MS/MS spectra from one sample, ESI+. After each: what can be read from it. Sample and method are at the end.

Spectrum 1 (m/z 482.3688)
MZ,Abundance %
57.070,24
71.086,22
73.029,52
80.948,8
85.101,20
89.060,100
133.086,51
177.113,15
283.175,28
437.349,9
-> Ion C24H52NO8+, likely [M+NH4]+ of C24H48O8; structure open. Likely class: Carboxylic acids and derivatives. Observed at 5.5 min.
Chance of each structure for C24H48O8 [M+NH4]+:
  CCCCCCCCCCCOCCOCCOCCOCCOCCOCCOC=O (in silico), p=6%
  CCCCCCCCCCCC(=O)OCCOCCOCCOCCOCCOCCO, p=4%
  none of these, p=90%
Assigned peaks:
  m/z 57.070 C4H9+
  m/z 71.086 C5H11+
  m/z 73.029 C3H5O2+
  m/z 85.101 C6H13+
  m/z 89.060 C4H9O2+
  m/z 133.086 C6H13O3+
  m/z 177.113 C8H17O4+
  m/z 283.175 C12H27O7+ loss of C12H25NO
  m/z 437.349 C23H49O7+ loss of CH3NO

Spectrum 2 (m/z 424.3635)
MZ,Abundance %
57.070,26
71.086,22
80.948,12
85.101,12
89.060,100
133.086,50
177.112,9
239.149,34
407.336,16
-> [M+NH4]+ of C22H46O6: Laureth-5, CCCCCCCCCCCCOCCOCCOCCOCCOCCO, or an isomer much like it. Likely class: Organooxygen compounds. Observed at 2.5 min.
Chance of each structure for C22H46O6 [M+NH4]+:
  Laureth-5, CCCCCCCCCCCCOCCOCCOCCOCCOCCO, p=34%
  CCCCCC(C)CCCCCOCCOCCOCCOCCOCCO, p=7%
  CCCCCCCCC(C)CCOCCOCCOCCOCCOCCO, p=6%
  CCCCCCC(C)CCCCOCCOCCOCCOCCOCCO, p=3%
  none of these, p=50%
Assigned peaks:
  m/z 57.070 C4H9+
  m/z 71.086 C5H11+
  m/z 85.101 C6H13+
  m/z 239.149 C10H23O6+ loss of C12H27N
  m/z 407.336 C22H47O6+ loss of NH3

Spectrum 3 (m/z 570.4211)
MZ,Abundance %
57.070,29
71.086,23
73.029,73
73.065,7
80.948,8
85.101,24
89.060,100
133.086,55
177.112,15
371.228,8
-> Ion C28H60NO10+, likely [M+NH4]+ of C28H56O10; structure open. Observed at 2.5 min.
Chance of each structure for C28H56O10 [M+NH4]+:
  CCCCCCCCCCCC(=O)OCCOCCOCCOCCOCCOCCOCCOCCO, p=25%
  none of these, p=75%
Assigned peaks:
  m/z 57.070 C4H9+
  m/z 71.086 C5H11+
  m/z 73.029 C3H5O2+
  m/z 73.065 C4H9O+
  m/z 85.101 C6H13+
  m/z 89.060 C4H9O2+
  m/z 133.086 C6H13O3+
  m/z 177.112 C8H17O4+
  m/z 371.228 C16H35O9+ loss of C12H25NO

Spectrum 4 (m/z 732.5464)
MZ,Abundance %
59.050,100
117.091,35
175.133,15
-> Best structure, with high confidence: PPG (12), CC(O)COC(C)COC(C)COC(C)COC(C)COC(C)COC(C)COC(C)COC(C)COC(C)COC(C)COC(C)CO (C36H74O13, [M+NH4]+). Likely class: Organooxygen compounds. Observed at 2.1 min.
Chance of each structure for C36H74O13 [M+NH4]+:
  PPG (12), CC(O)COC(C)COC(C)COC(C)COC(C)COC(C)COC(C)COC(C)COC(C)COC(C)COC(C)COC(C)CO, p=95%
  none of these, p=5%
Assigned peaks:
  m/z 59.050 C3H7O+
  m/z 117.091 C6H13O2+
  m/z 175.133 C9H19O3+

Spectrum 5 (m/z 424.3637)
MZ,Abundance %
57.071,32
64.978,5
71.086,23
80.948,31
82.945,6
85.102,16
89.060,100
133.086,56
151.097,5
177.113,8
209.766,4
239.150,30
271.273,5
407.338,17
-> [M+NH4]+ of C22H46O6: Laureth-5, CCCCCCCCCCCCOCCOCCOCCOCCOCCO, or an isomer much like it. Likely class: Organooxygen compounds. Observed at 5.5 min.
Chance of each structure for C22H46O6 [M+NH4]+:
  Laureth-5, CCCCCCCCCCCCOCCOCCOCCOCCOCCO, p=34%
  CCCCCC(C)CCCCCOCCOCCOCCOCCOCCO, p=7%
  CCCCCCCCC(C)CCOCCOCCOCCOCCOCCO, p=6%
  CCCCCCC(C)CCCCOCCOCCOCCOCCOCCO, p=3%
  none of these, p=50%
Assigned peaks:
  m/z 57.071 C4H9+
  m/z 71.086 C5H11+
  m/z 85.102 C6H13+
  m/z 151.097 C6H15O4+
  m/z 239.150 C10H23O6+ loss of C12H27N
  m/z 407.338 C22H47O6+ loss of NH3

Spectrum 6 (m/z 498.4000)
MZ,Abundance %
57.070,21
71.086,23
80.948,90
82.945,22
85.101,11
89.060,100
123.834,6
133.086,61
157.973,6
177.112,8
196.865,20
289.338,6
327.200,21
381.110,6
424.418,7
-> Ion C25H56NO8+, likely [M+NH4]+ of C25H52O8; structure open. Likely class: Organooxygen compounds. Observed at 2.4 min.
Chance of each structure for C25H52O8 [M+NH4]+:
  CCCCCCCCCCCOCCOCCOCCOCCOCCOCCOCCO, p=30%
  none of these, p=70%
Assigned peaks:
  m/z 57.070 C4H9+
  m/z 71.086 C5H11+
  m/z 85.101 C6H13+
  m/z 89.060 C4H9O2+
  m/z 133.086 C6H13O3+
  m/z 177.112 C8H17O4+

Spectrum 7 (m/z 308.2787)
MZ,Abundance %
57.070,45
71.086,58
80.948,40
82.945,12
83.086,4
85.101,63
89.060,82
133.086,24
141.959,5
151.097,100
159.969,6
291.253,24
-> Ion C16H38NO4+, likely [M+NH4]+ of C16H34O4; structure open. Likely class: Organooxygen compounds. Observed at 2.1 min.
Chance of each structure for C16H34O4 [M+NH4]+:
  2-[2-(2-decoxyethoxy)ethoxy]ethanol, CCCCCCCCCCOCCOCCOCCO, p=49%
  2-[2-[2-(8-methylnonoxy)ethoxy]ethoxy]ethanol, CC(C)CCCCCCCOCCOCCOCCO, p=14%
  2-[2-[2-(3-methylnonoxy)ethoxy]ethoxy]ethanol, CCCCCCC(C)CCOCCOCCOCCO, p=6%
  2-[2-[2-(7-methylnonoxy)ethoxy]ethoxy]ethanol, CCC(C)CCCCCCOCCOCCOCCO, p=4%
  none of these, p=27%
Assigned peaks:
  m/z 57.070 C4H9+
  m/z 71.086 C5H11+
  m/z 83.086 C6H11+
  m/z 85.101 C6H13+
  m/z 151.097 C6H15O4+ loss of C10H23N
  m/z 291.253 C16H35O4+ loss of NH3

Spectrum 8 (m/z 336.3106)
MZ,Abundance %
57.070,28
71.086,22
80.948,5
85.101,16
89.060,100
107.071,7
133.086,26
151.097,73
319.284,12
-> [M+NH4]+ of C18H38O4: Triethylene Glycol Monododecyl Ether, CCCCCCCCCCCCOCCOCCOCCO, or an isomer much like it. Likely class: Organooxygen compounds. Observed at 2.5 min.
Chance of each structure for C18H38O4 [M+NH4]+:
  Triethylene Glycol Monododecyl Ether, CCCCCCCCCCCCOCCOCCOCCO, p=35%
  2-[2-[2-(10-methylundecoxy)ethoxy]ethoxy]ethanol, CC(C)CCCCCCCCCOCCOCCOCCO, p=6%
  2-[2-[2-(3-methylundecoxy)ethoxy]ethoxy]ethanol, CCCCCCCCC(C)CCOCCOCCOCCO, p=5%
  2-[2-[2-(9-methylundecoxy)ethoxy]ethoxy]ethanol, CCC(C)CCCCCCCCOCCOCCOCCO, p=4%
  2-[2-[2-(5-methylundecoxy)ethoxy]ethoxy]ethanol, CCCCCCC(C)CCCCOCCOCCOCCO, p=3%
  none of these, p=47%
Assigned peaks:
  m/z 57.070 C4H9+
  m/z 71.086 C5H11+
  m/z 85.101 C6H13+
  m/z 107.071 C4H11O3+
  m/z 151.097 C6H15O4+ loss of C12H27N
  m/z 319.284 C18H39O4+ loss of NH3

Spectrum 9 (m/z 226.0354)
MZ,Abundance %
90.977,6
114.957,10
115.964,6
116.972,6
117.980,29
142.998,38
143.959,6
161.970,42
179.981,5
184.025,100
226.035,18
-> Not annotated. Observed at 2.6 min.

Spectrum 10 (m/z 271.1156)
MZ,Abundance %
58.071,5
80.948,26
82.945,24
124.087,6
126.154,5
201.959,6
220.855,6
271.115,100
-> Unknown. Observed at 5.4 min.

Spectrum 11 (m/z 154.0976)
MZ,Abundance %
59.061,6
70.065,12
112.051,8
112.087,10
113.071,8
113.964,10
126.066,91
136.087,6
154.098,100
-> The ion is C7H12N3O+. Observed at 2.7 min.
Assigned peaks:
  m/z 59.061 C2H7N2+ loss of C5H5NO
  m/z 70.065 C4H8N+ loss of C3H4N2O
  m/z 112.051 C4H6N3O+ loss of C3H6
  m/z 112.087 C5H10N3+ loss of C2H2O
  m/z 113.071 C5H9N2O+ loss of C2H3N
  m/z 126.066 C5H8N3O+ loss of C2H4
  m/z 136.087 C7H10N3+ loss of H2O
  m/z 154.098 C7H12N3O+ (precursor)

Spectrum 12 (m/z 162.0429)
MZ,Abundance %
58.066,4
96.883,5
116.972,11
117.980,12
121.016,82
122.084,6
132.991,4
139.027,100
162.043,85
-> Not annotated. Observed at 3.1 min.

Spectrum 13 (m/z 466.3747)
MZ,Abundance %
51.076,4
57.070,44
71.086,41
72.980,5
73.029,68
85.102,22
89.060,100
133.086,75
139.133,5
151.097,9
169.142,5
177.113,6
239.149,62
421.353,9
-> Ion C24H52NO7+, likely [M+NH4]+ of C24H48O7; structure open. Likely class: Carboxylic acids and derivatives. Observed at 2.6 min.
Chance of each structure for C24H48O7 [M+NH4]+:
  CCCCCCCCCCCCCC(=O)OCCOCCOCCOCCOCCO, p=7%
  CCCCCCCCCCCCCOCCOCCOCCOCCOCCOC=O (in silico), p=7%
  CCCCCCCCCCCCOCCOCCOCCOCCOCCOC(C)=O, p=4%
  none of these, p=82%
Assigned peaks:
  m/z 57.070 C4H9+
  m/z 71.086 C5H11+
  m/z 73.029 C3H5O2+
  m/z 85.102 C6H13+
  m/z 151.097 C6H15O4+
  m/z 239.149 C10H23O6+
  m/z 421.353 C23H49O6+ loss of CH3NO

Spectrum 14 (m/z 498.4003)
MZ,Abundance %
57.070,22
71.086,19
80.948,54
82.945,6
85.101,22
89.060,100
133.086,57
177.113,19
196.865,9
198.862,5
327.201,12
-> Ion C25H56NO8+, likely [M+NH4]+ of C25H52O8; structure open. Likely class: Organooxygen compounds. Observed at 5.3 min.
Chance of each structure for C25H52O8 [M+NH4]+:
  CCCCCCCCCCCOCCOCCOCCOCCOCCOCCOCCO, p=30%
  none of these, p=70%
Assigned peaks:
  m/z 57.070 C4H9+
  m/z 71.086 C5H11+
  m/z 85.101 C6H13+
  m/z 89.060 C4H9O2+
  m/z 133.086 C6H13O3+
  m/z 177.113 C8H17O4+
  m/z 327.201 C14H31O8+ loss of C11H25N

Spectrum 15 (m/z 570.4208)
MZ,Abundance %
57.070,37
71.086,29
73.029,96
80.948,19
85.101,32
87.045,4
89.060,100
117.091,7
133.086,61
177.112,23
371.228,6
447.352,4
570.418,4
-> Ion C28H60NO10+, likely [M+NH4]+ of C28H56O10; structure open. Observed at 5.5 min.
Chance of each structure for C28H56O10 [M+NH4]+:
  CCCCCCCCCCCC(=O)OCCOCCOCCOCCOCCOCCOCCOCCO, p=25%
  none of these, p=75%
Assigned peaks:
  m/z 57.070 C4H9+
  m/z 71.086 C5H11+
  m/z 73.029 C3H5O2+
  m/z 85.101 C6H13+
  m/z 87.045 C4H7O2+
  m/z 89.060 C4H9O2+
  m/z 117.091 C6H13O2+
  m/z 133.086 C6H13O3+
  m/z 177.112 C8H17O4+
  m/z 371.228 C16H35O9+ loss of C12H25NO
  m/z 570.418 C28H60NO10+ (precursor)

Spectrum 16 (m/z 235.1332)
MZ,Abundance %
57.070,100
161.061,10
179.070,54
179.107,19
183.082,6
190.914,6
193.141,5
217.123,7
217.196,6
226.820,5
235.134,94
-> The ion is C14H19O3+. Observed at 1.9 min.
Assigned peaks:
  m/z 57.070 C4H9+ loss of C10H10O3
  m/z 161.061 C10H9O2+ loss of C4H10O
  m/z 179.070 C10H11O3+ loss of C4H8
  m/z 179.107 C11H15O2+ loss of C3H4O
  m/z 217.123 C14H17O2+ loss of H2O
  m/z 235.134 C14H19O3+ (precursor)

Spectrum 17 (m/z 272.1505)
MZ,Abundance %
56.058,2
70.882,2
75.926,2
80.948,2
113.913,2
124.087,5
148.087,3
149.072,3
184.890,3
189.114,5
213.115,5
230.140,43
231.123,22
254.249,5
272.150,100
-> The ion is C14H18N5O+. This ion alone may not settle the call. Observed at 2.8 min.
Assigned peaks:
  m/z 124.087 C6H10N3+ loss of C8H8N2O
  m/z 148.087 C8H10N3+ loss of C6H8N2O
  m/z 149.072 C8H9N2O+ loss of C6H9N3
  m/z 189.114 C10H13N4+ loss of C4H5NO
  m/z 230.140 C12H16N5+ loss of C2H2O
  m/z 231.123 C12H15N4O+ loss of C2H3N
  m/z 272.150 C14H18N5O+ (precursor)

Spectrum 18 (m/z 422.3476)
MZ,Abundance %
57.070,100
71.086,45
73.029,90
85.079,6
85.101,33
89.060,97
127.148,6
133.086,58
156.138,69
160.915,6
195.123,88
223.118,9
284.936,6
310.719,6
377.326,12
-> The ion is C22H48NO6+. Likely class: Carboxylic acids and derivatives. Observed at 2.7 min.
Assigned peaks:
  m/z 57.070 C4H9+
  m/z 71.086 C5H11+
  m/z 73.029 C3H5O2+
  m/z 85.101 C6H13+
  m/z 127.148 C9H19+
  m/z 156.138 C9H18NO+
  m/z 195.123 C8H19O5+
  m/z 223.118 C9H19O6+ loss of C13H29N
  m/z 377.326 C21H45O5+ loss of CH3NO

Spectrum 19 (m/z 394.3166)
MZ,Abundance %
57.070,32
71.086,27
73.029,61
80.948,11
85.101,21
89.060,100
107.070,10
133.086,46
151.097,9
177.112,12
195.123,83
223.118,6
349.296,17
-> Ion C20H44NO6+, likely [M+NH4]+ of C20H40O6; structure open. Likely class: Carboxylic acids and derivatives. Observed at 5.5 min.
Assigned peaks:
  m/z 57.070 C4H9+
  m/z 71.086 C5H11+
  m/z 73.029 C3H5O2+
  m/z 85.101 C6H13+
  m/z 89.060 C4H9O2+
  m/z 107.070 C4H11O3+
  m/z 133.086 C6H13O3+
  m/z 151.097 C6H15O4+
  m/z 177.112 C8H17O4+
  m/z 195.123 C8H19O5+ loss of C12H25NO
  m/z 223.118 C9H19O6+ loss of C11H25N
  m/z 349.296 C19H41O5+ loss of CH3NO

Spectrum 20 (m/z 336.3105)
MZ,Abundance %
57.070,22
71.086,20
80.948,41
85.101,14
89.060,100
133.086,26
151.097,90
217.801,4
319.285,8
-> [M+NH4]+ of C18H38O4: Triethylene Glycol Monododecyl Ether, CCCCCCCCCCCCOCCOCCOCCO, or an isomer much like it. Likely class: Organooxygen compounds. Observed at 5.5 min.
Chance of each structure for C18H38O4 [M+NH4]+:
  Triethylene Glycol Monododecyl Ether, CCCCCCCCCCCCOCCOCCOCCO, p=38%
  2-[2-(2-dodecan-2-yloxyethoxy)ethoxy]ethanol, CCCCCCCCCCC(C)OCCOCCOCCO, p=5%
  2-[2-(2-dodecan-3-yloxyethoxy)ethoxy]ethanol, CCCCCCCCCC(CC)OCCOCCOCCO, p=4%
  none of these, p=53%
Assigned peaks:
  m/z 57.070 C4H9+
  m/z 71.086 C5H11+
  m/z 85.101 C6H13+
  m/z 151.097 C6H15O4+ loss of C12H27N
  m/z 319.285 C18H39O4+ loss of NH3

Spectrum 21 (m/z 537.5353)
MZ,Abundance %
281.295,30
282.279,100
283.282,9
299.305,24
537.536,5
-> Ion C34H69N2O2+, likely [M+H]+ of C34H68N2O2; structure open. Likely class: Fatty Acyls. Observed at 2.5 min.
Chance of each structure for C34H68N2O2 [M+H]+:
  N-[2-(hexadecanoylamino)ethyl]hexadecanamide, CCCCCCCCCCCCCCCC(=O)NCCNC(=O)CCCCCCCCCCCCCCC, p=52%
  none of these, p=48%
Assigned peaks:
  m/z 281.295 C18H37N2+
  m/z 282.279 C18H36NO+
  m/z 299.305 C18H39N2O+
  m/z 537.536 C34H69N2O2+ (precursor)

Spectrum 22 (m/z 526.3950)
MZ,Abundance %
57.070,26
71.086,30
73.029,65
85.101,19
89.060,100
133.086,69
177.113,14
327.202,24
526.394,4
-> Ion C26H56NO9+, likely [M+NH4]+ of C26H52O9; structure open. Likely class: Carboxylic acids and derivatives. Observed at 5.5 min.
Chance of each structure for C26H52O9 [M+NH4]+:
  CCCCCCCCCCCOCCOCCOCCOCCOCCOCCOCCOC=O (in silico), p=9%
  CCCCCCCCCCCC(=O)OCCOCCOCCOCCOCCOCCOCCO, p=6%
  none of these, p=85%
Assigned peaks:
  m/z 57.070 C4H9+
  m/z 71.086 C5H11+
  m/z 73.029 C3H5O2+
  m/z 85.101 C6H13+
  m/z 89.060 C4H9O2+
  m/z 133.086 C6H13O3+
  m/z 177.113 C8H17O4+
  m/z 327.202 C14H31O8+ loss of C12H25NO
  m/z 526.394 C26H56NO9+ (precursor)

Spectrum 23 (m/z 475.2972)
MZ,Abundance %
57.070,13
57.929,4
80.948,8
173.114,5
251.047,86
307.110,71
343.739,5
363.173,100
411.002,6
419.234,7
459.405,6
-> Ion C28H44O4P+, likely [M+H]+ of C28H43O4P; structure open. Likely class: Organic phosphoric acids and derivatives. Observed at 5.0 min.
Chance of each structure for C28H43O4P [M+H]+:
  bis(2,4-ditert-butylphenyl) hydrogen phosphate, CC(C)(C)c1ccc(OP(=O)(O)Oc2ccc(C(C)(C)C)cc2C(C)(C)C)c(C(C)(C)C)c1, p=58%
  none of these, p=42%
Assigned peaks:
  m/z 57.070 C4H9+
  m/z 251.047 C12H12O4P+
  m/z 307.110 C16H20O4P+ loss of C12H24
  m/z 363.173 C20H28O4P+ loss of C8H16
  m/z 419.234 C24H36O4P+ loss of C4H8

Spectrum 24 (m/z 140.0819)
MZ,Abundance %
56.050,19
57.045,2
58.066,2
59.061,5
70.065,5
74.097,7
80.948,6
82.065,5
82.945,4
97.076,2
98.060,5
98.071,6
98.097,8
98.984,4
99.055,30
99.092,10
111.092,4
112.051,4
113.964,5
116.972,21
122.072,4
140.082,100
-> The ion is C6H10N3O+. Observed at 2.7 min.
Assigned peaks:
  m/z 56.050 C3H6N+ loss of C3H4N2O
  m/z 57.045 C2H5N2+ loss of C4H5NO
  m/z 58.066 C3H8N+ loss of C3H2N2O
  m/z 59.061 C2H7N2+ loss of C4H3NO
  m/z 70.065 C4H8N+ loss of C2H2N2O
  m/z 82.065 C5H8N+ loss of CH2N2O
  m/z 97.076 C5H9N2+ loss of HNCO
  m/z 98.060 C5H8NO+ loss of CH2N2
  m/z 98.071 C4H8N3+ loss of C2H2O
  m/z 99.055 C4H7N2O+ loss of C2H3N
  m/z 112.051 C4H6N3O+ loss of C2H4
  m/z 122.072 C6H8N3+ loss of H2O
  m/z 140.082 C6H10N3O+ (precursor)

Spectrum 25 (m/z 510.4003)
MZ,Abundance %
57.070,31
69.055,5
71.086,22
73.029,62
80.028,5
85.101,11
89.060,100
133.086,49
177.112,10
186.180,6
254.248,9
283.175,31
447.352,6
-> Ion C26H56NO8+, likely [M+NH4]+ of C26H52O8; structure open. Likely class: Carboxylic acids and derivatives. Observed at 2.6 min.
Chance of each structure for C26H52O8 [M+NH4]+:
  CCCCCCCCCCCCCOCCOCCOCCOCCOCCOCCOC=O (in silico), p=5%
  CCCCCCCCCCCCCC(=O)OCCOCCOCCOCCOCCOCCO, p=5%
  none of these, p=90%
Assigned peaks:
  m/z 57.070 C4H9+
  m/z 71.086 C5H11+
  m/z 73.029 C3H5O2+
  m/z 85.101 C6H13+
  m/z 89.060 C4H9O2+
  m/z 133.086 C6H13O3+
  m/z 177.112 C8H17O4+
  m/z 254.248 C16H32NO+
  m/z 283.175 C12H27O7+

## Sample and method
MS platform: Q Exactive
Run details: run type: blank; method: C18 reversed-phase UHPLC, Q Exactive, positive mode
Project: EMP 500 Metabolomics
